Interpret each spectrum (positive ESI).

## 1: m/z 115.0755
strong (>30%): 57.0341 [C3H5O+ (C3H6O lost)] 97.0650 [C6H9O+ (H2O lost)] 115.0757 [C6H11O2+ (precursor)]
medium (5-30%): 55.0547 [C4H7+ (C2H4O2 lost)] 59.0497 [C3H7O+ (C3H4O lost)] 69.0702 [C5H9+ (CH2O2 lost)] 72.0812 75.0445 [C3H7O2+ (C3H4 lost)] 79.0544 [C6H7+ (2 H2O lost)] 86.0599
-> The ion is C6H11O2+. Confidence 1.00. RT 3.2 min.

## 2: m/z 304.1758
strong (>30%): 97.0650 [C6H9O+] 109.0651 [C7H9O+ (C7H17NO5 lost)] 123.0810 [C8H11O+ (C6H15NO5 lost)] 169.0862 [C9H13O3+ (C5H13NO3 lost)]
medium (5-30%): 99.0441 [C5H7O2+] 101.0599 [C5H9O2+] 113.0599 [C6H9O2+ (C8H17NO4 lost)] 125.0964 [C8H13O+ (C6H13NO5 lost)] 127.0755 [C7H11O2+ (C7H15NO4 lost)] 167.1073 [C10H15O2+ (C4H11NO4 lost)]
-> The ion is C14H26NO6+. Confidence 1.00. RT 3.2 min.

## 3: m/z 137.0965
strong (>30%): 95.0858 [C7H11+ (C2H2O lost)] 137.0965 [C9H13O+ (precursor)]
medium (5-30%): 58.9688 67.0547 [C5H7+ (C4H6O lost)] 81.0700 [C6H9+ (C3H4O lost)] 109.0652 [C7H9O+ (C2H4 lost)] 109.1016 [C8H13+ (CO lost)] 114.9806 122.0724 [C8H10O+•]
-> The ion is C9H13O+. Confidence 1.00. RT 3.3 min.

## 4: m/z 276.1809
strong (>30%): 177.1280 [C12H17O+ (CH9NO4 lost)] 195.1387 [C12H19O2+ (CH7NO3 lost)]
medium (5-30%): 97.0648 [C6H9O+ (C7H17NO4 lost)] 111.0809 [C7H11O+ (C6H15NO4 lost)] 115.0753 [C6H11O2+ (C7H15NO3 lost)] 123.0809 [C8H11O+ (C5H15NO4 lost)] 171.1016 [C9H15O3+ (C4H11NO2 lost)] 183.1023 [C10H15O3+ (C3H11NO2 lost)] 205.1229 [C13H17O2+ (H9NO3 lost)] 223.1341 [C13H19O3+ (2 H2O + NH3 lost)]
-> Likely formula C13H22O5 ([M+NH4]+, ion C13H26NO5+). Confidence 0.96. RT 3.3 min.

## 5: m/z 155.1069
strong (>30%): 95.0857 [C7H11+ (C2H4O2 lost)] 97.0651 [C6H9O+ (C3H6O lost)] 109.1015 [C8H13+ (CH2O2 lost)] 137.0965 [C9H13O+ (H2O lost)] 155.1068 [C9H15O2+ (precursor)]
medium (5-30%): 57.0340 [C3H5O+ (C6H10O lost)] 67.0546 [C5H7+ (C4H8O2 lost)] 81.0702 [C6H9+ (C3H6O2 lost)] 109.0647 [C7H9O+ (C2H6O lost)] 113.9638
-> The ion is C9H15O2+. Confidence 1.00. RT 3.3 min.

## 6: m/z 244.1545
strong (>30%): 109.0651 [C7H9O+ (C5H13NO3 lost)] 169.0862 [C9H13O3+ (C3H9NO lost)]
medium (5-30%): 97.0652 [C6H9O+ (C6H13NO3 lost)] 121.1015 [C9H13+ (C3H9NO4 lost)] 123.0807 [C8H11O+ (C4H11NO3 lost)] 167.1075 [C10H15O2+ (C2H7NO2 lost)] 170.0899 209.1180 [C12H17O3+ (H2O + NH3 lost)]
weak (<5%): 113.0599 [C6H9O2+ (C6H13NO2 lost)] 149.0965 [C10H13O+ (C2H9NO3 lost)]
-> Likely formula C12H18O4 ([M+NH4]+, ion C12H22NO4+). Confidence 0.99. RT 3.3 min.

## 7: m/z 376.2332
strong (>30%): 97.0649 [C6H9O+] 99.0443 [C5H7O2+] 101.0600 [C5H9O2+] 115.0756 [C6H11O2+] 123.0807 [C8H11O+]
medium (5-30%): 95.0856 [C7H11+] 109.0649 [C7H9O+] 121.1015 [C9H13+] 157.0862 [C8H13O3+] 169.0860 [C9H13O3+]
-> Likely formula C18H30O7 ([M+NH4]+, ion C18H34NO7+). Confidence 0.94. RT 3.4 min.

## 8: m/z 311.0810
strong (>30%): 156.0117 [C6H6NO2S+ (C6H9N3O2 lost)] 156.0770 [C6H10N3O2+ (C6H5NO2S lost)] 311.0813 [C12H15N4O4S+ (precursor)]
medium (5-30%): 92.0496 [C6H6N+] 108.0446 [C6H6NO+] 157.0151 157.0810 218.0235 [C6H8N3O4S+ (C6H7N lost)] 245.1036 [C12H13N4O2+ (H2O2S lost)] 246.1064
-> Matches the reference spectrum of Sulfadimethoxine. Formula C12H14N4O4S, ion [M+H]+, structure c1c(NS(=O)(=O)c2ccc(N)cc2)nc(OC)nc1OC. Could also be Sulfadoxine (COc1ncnc(NS(=O)(=O)c2ccc(N)cc2)c1OC). Compound class: Benzenoids / Benzene and substituted derivatives. RT 3.4 min.

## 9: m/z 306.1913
strong (>30%): 97.0652 [C6H9O+] 113.0600 [C6H9O2+ (C8H19NO4 lost)]
medium (5-30%): 59.0497 [C3H7O+] 67.0547 [C5H7+] 69.0704 [C5H9+] 95.0494 [C6H7O+] 99.0441 [C5H7O2+] 101.0598 [C5H9O2+] 111.0808 [C7H11O+ (C7H17NO5 lost)] 123.0811 [C8H11O+ (C6H17NO5 lost)]
-> Likely formula C14H24O6 ([M+NH4]+, ion C14H28NO6+). Confidence 0.95. RT 3.4 min.

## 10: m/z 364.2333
strong (>30%): 97.0649 [C6H9O+] 99.0441 [C5H7O2+] 101.0599 [C5H9O2+] 113.0599 [C6H9O2+] 115.0757 [C6H11O2+] 123.0808 [C8H11O+]
medium (5-30%): 55.0548 [C4H7+] 59.0496 [C3H7O+] 109.0651 [C7H9O+] 169.0862 [C9H13O3+ (C8H21NO4 lost)]
-> Likely formula C17H30O7 ([M+NH4]+, ion C17H34NO7+). Confidence 0.97. RT 3.5 min.

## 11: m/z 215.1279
strong (>30%): 97.0650 [C6H9O+ (C5H10O3 lost)] 123.0808 [C8H11O+ (C3H8O3 lost)]
medium (5-30%): 57.0340 [C3H5O+ (C8H14O3 lost)] 69.0703 [C5H9+ (C6H10O4 lost)] 95.0856 [C7H11+ (C4H8O4 lost)] 99.0441 [C5H7O2+ (C6H12O2 lost)] 109.1016 [C8H13+ (C3H6O4 lost)] 121.1015 [C9H13+ (C2H6O4 lost)] 137.0966 [C9H13O+ (C2H6O3 lost)]
weak (<5%): 124.0845
-> Likely formula C11H18O4 ([M+H]+, ion C11H19O4+). Confidence 0.91. RT 3.5 min.

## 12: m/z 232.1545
strong (>30%): 97.0650 [C6H9O+ (C5H13NO3 lost)] 99.0443 [C5H7O2+ (C6H15NO2 lost)] 109.1014 [C8H13+ (C3H9NO4 lost)] 137.0964 [C9H13O+ (C2H9NO3 lost)] 155.1069 [C9H15O2+ (C2H7NO2 lost)]
medium (5-30%): 69.0702 [C5H9+ (C6H13NO4 lost)] 95.0856 [C7H11+ (C4H11NO4 lost)] 113.0599 [C6H9O2+ (C5H13NO2 lost)] 115.0758 [C6H11O2+ (C5H11NO2 lost)] 123.0808 [C8H11O+ (C3H11NO3 lost)]
-> Likely formula C11H18O4 ([M+NH4]+, ion C11H22NO4+). Confidence 0.96. RT 3.5 min.

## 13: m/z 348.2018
strong (>30%): 55.0549 [C4H7+] 95.0856 [C7H11+] 97.0650 [C6H9O+] 99.0443 [C5H7O2+] 101.0601 [C5H9O2+] 113.0601 [C6H9O2+] 123.0806 [C8H11O+] 125.0604 [C7H9O2+] 131.0710 [C6H11O3+] 169.0862 [C9H13O3+ (C7H17NO4 lost)]
-> Likely formula C16H26O7 ([M+NH4]+, ion C16H30NO7+). Confidence 0.92. RT 3.6 min.

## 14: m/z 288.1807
strong (>30%): 95.0857 [C7H11+ (C7H15NO5 lost)] 97.0651 [C6H9O+ (C8H17NO4 lost)] 99.0441 [C5H7O2+ (C9H19NO3 lost)] 101.0599 [C5H9O2+ (C9H17NO3 lost)] 113.0599 [C6H9O2+ (C8H17NO3 lost)] 123.0805 [C8H11O+ (C6H15NO4 lost)] 127.0757 [C7H11O2+ (C7H15NO3 lost)] 169.0864 [C9H13O3+ (C5H13NO2 lost)]
medium (5-30%): 121.1014 [C9H13+ (C5H13NO5 lost)] 139.1121 [C9H15O+ (C5H11NO4 lost)]
-> The ion is C14H26NO5+. Confidence 0.97. RT 3.6 min.

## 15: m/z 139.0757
strong (>30%): 139.0758 [C8H11O2+ (precursor)]
medium (5-30%): 97.0649 [C6H9O+ (C2H2O lost)] 121.1019
weak (<5%): 56.9653 93.0698 [C7H9+ (CH2O2 lost)] 95.0858 [C7H11+ (CO2 lost)] 100.1222 111.0807 [C7H11O+ (CO lost)] 111.9689 113.9640
-> The ion is C8H11O2+. Confidence 1.00. RT 3.6 min.
Ranked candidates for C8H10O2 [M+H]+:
- 2-Acetyl-3,5-dimethylfuran, CC(=O)c1oc(C)cc1C 9%
- 3-Acetyl-2,5-dimethylfuran, CC(=O)c1cc(C)oc1C 7%
- 1-(4,5-dimethylfuran-2-yl)ethanone, CC(=O)c1cc(C)c(C)o1 4%
- [(E)-hex-2-en-4-ynyl] acetate, CC#CC=CCOC(C)=O 3%
- other 77%

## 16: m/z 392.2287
strong (>30%): 97.0650 [C6H9O+] 99.0443 [C5H7O2+] 113.0599 [C6H9O2+] 149.0237 [C8H5O3+]
medium (5-30%): 71.0859 [C5H11+] 101.0598 [C5H9O2+] 109.0650 [C7H9O+] 111.0807 [C7H11O+] 115.0758 [C6H11O2+] 123.0806 [C8H11O+]
-> Likely formula C18H30O8 ([M+NH4]+, ion C18H34NO8+). Confidence 0.97. RT 3.6 min.

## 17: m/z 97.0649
strong (>30%): 97.0650 [C6H9O+ (precursor)]
medium (5-30%): 69.0452 69.0704 [C5H9+ (CO lost)] 79.0544 [C6H7+ (H2O lost)] 80.0134
weak (<5%): 55.0549 [C4H7+ (C2H2O lost)] 70.0291 79.0505
-> Likely formula C6H8O ([M+H]+, ion C6H9O+). Confidence 0.99. RT 3.6 min.
Ranked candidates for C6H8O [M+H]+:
- 3-methyl-2-cyclopenten-1-one, CC1=CC(=O)CC1 28%
- Cyclohex-3-en-1-one, O=C1CC=CCC1 11%
- CC1=CCCC1=O 7%
- cyclopentene-1-carbaldehyde, O=CC1=CCCC1 5%
- other 49%

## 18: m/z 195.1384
strong (>30%): 121.1015 [C9H13+ (C3H6O2 lost)] 137.0965 [C9H13O+ (C3H6O lost)] 195.1386 [C12H19O2+ (precursor)]
medium (5-30%): 89.0598 107.0858 [C8H11+ (C4H8O2 lost)] 111.0806 [C7H11O+ (C5H8O lost)] 119.0857 [C9H11+ (C3H8O2 lost)] 135.1173 [C10H15+ (C2H4O2 lost)] 149.1328 [C11H17+ (CH2O2 lost)] 177.1277 [C12H17O+ (H2O lost)]
-> The ion is C12H19O2+. Confidence 1.00. RT 3.6 min.

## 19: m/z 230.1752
strong (>30%): 137.0965 [C9H13O+ (C3H11NO2 lost)] 149.1328 [C11H17+ (CH7NO3 lost)] 177.1279 [C12H17O+ (2 H2O + NH3 lost)] 195.1387 [C12H19O2+ (H2O + NH3 lost)] 212.1649 [C12H22NO2+ (H2O lost)]
medium (5-30%): 111.0807 [C7H11O+ (C5H13NO2 lost)] 119.0860 [C9H11+ (C3H13NO3 lost)] 121.1014 [C9H13+ (C3H11NO3 lost)] 166.1595 [C11H20N+ (CH2O2 + H2O lost)] 213.1485 [C12H21O3+ (NH3 lost)]
-> The ion is C12H24NO3+. Class: Lactones. Confidence 1.00. RT 3.6 min.

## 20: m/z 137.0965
strong (>30%): 137.0966 [C9H13O+ (precursor)]
medium (5-30%): 67.0546 [C5H7+ (C4H6O lost)] 81.0700 [C6H9+ (C3H4O lost)] 91.0544 [C7H7+ (C2H6O lost)] 95.0857 [C7H11+ (C2H2O lost)] 109.0639 109.1017 [C8H13+ (CO lost)] 119.8510 122.0729 [C8H10O+•]
-> The ion is C9H13O+. Confidence 1.00. RT 3.7 min.
Ranked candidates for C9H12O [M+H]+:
- 4-Ethyl-2-methylphenol, CCc1ccc(O)c(C)c1 5%
- 2-Ethyl-6-methylphenol, CCc1cccc(C)c1O 4%
- Cc1ccc(C(C)O)cc1 4%
- 2-Ethyl-4-methylphenol, CCc1cc(C)ccc1O 3%
- other 84%

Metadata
Source: Homo sapiens
Instrument: Q Exactive
Preparation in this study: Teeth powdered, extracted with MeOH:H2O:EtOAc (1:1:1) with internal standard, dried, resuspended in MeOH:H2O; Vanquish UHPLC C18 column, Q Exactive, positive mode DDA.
Material: tooth crown (enamel and dentin)
Method: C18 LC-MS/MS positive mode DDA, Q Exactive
Treatment: hydrogen peroxide bleaching
Title: phase 3 300 human teeth samples
Keywords: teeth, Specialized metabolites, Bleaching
